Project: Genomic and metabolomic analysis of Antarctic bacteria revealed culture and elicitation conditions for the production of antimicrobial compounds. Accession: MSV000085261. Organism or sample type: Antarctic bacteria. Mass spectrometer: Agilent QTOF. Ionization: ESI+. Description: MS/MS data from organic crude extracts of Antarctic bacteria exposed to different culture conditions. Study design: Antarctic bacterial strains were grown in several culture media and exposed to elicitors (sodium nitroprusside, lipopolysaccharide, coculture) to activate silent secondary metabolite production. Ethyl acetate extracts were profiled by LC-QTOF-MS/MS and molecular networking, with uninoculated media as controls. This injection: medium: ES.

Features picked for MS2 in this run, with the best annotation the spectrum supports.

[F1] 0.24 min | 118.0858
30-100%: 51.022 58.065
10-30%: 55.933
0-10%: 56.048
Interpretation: Assigned ions: 58.065 C3H8N+, 56.048 C3H6N+, 51.022 C4H3+. The ion is C5H12NO2+.

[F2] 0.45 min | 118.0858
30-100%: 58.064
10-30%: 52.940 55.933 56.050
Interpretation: Main product ions: 58.064 C3H8N+, 56.050 C3H6N+. The ion is C5H12NO2+.

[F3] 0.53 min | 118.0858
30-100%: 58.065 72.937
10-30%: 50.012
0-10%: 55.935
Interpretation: The ion is C5H12NO2+.

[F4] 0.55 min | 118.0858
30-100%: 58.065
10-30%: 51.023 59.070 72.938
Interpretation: Main product ions: 58.065 C3H8N+, 51.023 C4H3+. The ion is C5H12NO2+.

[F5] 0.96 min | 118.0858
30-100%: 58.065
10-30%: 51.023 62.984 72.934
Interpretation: Peaks explained: 58.065 C3H8N+, 51.023 C4H3+. The ion is C5H12NO2+.

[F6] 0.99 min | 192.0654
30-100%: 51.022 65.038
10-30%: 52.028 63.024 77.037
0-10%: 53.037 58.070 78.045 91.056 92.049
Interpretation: Fragment formulas: 77.037 C6H5+, 65.038 C5H5+, 51.022 C4H3+. The ion is C10H10NO3+.

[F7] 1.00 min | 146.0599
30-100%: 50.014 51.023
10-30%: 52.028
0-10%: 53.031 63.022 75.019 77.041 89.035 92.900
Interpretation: The ion is C9H8NO+.

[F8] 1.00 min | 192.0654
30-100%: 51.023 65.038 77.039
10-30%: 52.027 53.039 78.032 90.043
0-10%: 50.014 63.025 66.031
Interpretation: Fragments: 65.038 C5H5+, 51.023 C4H3+. The ion is C10H10NO3+.

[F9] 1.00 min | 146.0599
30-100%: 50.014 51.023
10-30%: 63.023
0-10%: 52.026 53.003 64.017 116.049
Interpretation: The ion is C9H8NO+.

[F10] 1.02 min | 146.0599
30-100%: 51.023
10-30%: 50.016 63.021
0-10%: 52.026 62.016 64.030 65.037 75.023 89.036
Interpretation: Assigned ions: 65.037 C5H5+, 51.023 C4H3+. The ion is C9H8NO+.

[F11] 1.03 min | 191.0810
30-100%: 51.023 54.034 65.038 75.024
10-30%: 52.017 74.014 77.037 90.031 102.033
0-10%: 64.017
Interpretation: Main product ions: 102.033 C7H4N+, 65.038 C5H5+, 54.034 C3H4N+, 51.023 C4H3+. Likely formula C10H10N2O2 ([M+H]+, ion C10H11N2O2+).

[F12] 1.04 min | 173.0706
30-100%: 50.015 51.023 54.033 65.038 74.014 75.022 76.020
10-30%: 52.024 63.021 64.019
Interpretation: Peaks explained: 65.038 C5H5+, 64.019 C4H2N+, 63.021 C5H3+, 54.033 C3H4N+, 51.023 C4H3+. Likely formula C10H8N2O ([M+H]+, ion C10H9N2O+).

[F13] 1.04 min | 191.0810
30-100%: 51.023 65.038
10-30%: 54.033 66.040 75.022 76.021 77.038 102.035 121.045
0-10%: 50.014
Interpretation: Fragments: 77.038 C6H5+, 65.038 C5H5+, 54.033 C3H4N+, 51.023 C4H3+. Likely formula C10H10N2O2 ([M+H]+, ion C10H11N2O2+).

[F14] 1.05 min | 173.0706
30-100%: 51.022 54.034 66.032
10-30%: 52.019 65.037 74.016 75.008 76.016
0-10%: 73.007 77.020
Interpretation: Likely formula C10H8N2O ([M+H]+, ion C10H9N2O+).

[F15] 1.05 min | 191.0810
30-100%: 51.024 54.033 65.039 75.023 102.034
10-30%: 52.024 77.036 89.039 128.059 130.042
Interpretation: Fragments: 102.034 C7H4N+, 65.039 C5H5+, 54.033 C3H4N+, 51.024 C4H3+. Likely formula C10H10N2O2 ([M+H]+, ion C10H11N2O2+).

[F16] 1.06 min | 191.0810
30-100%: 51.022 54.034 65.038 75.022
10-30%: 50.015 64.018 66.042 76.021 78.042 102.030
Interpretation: Fragments: 65.038 C5H5+, 54.034 C3H4N+, 51.022 C4H3+. Likely formula C10H10N2O2 ([M+H]+, ion C10H11N2O2+).

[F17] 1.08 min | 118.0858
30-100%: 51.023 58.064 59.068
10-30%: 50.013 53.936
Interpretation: The ion is C5H12NO2+.

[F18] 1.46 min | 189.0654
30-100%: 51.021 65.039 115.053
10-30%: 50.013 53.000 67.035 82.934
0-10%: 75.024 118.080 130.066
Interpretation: Main product ions: 115.053 C9H7+, 65.039 C5H5+, 53.000 C3HO+, 51.021 C4H3+. Ion formula probably C10H9N2O2+.

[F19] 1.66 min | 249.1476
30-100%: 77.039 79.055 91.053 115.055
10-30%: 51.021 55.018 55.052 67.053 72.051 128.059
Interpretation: Fragment formulas: 115.055 C9H7+, 91.053 C7H7+, 79.055 C6H7+, 77.039 C6H5+, 67.053 C5H7+, 55.018 C3H3O+. Likely formula C15H20O3 ([M+H]+, ion C15H21O3+).

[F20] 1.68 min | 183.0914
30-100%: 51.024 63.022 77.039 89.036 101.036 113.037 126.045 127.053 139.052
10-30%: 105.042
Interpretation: Fragments: 113.037 C9H5+, 51.024 C4H3+. Likely formula C12H10N2 ([M+H]+, ion C12H11N2+).
Ranked candidates for C12H10N2 [M+H]+: 5,10-dihydrophenazine, c1ccc2c(c1)Nc1ccccc1N2 0.07 | 9H-carbazol-3-amine, Nc1ccc2[nH]c3ccccc3c2c1 0.05 | none of these 0.88
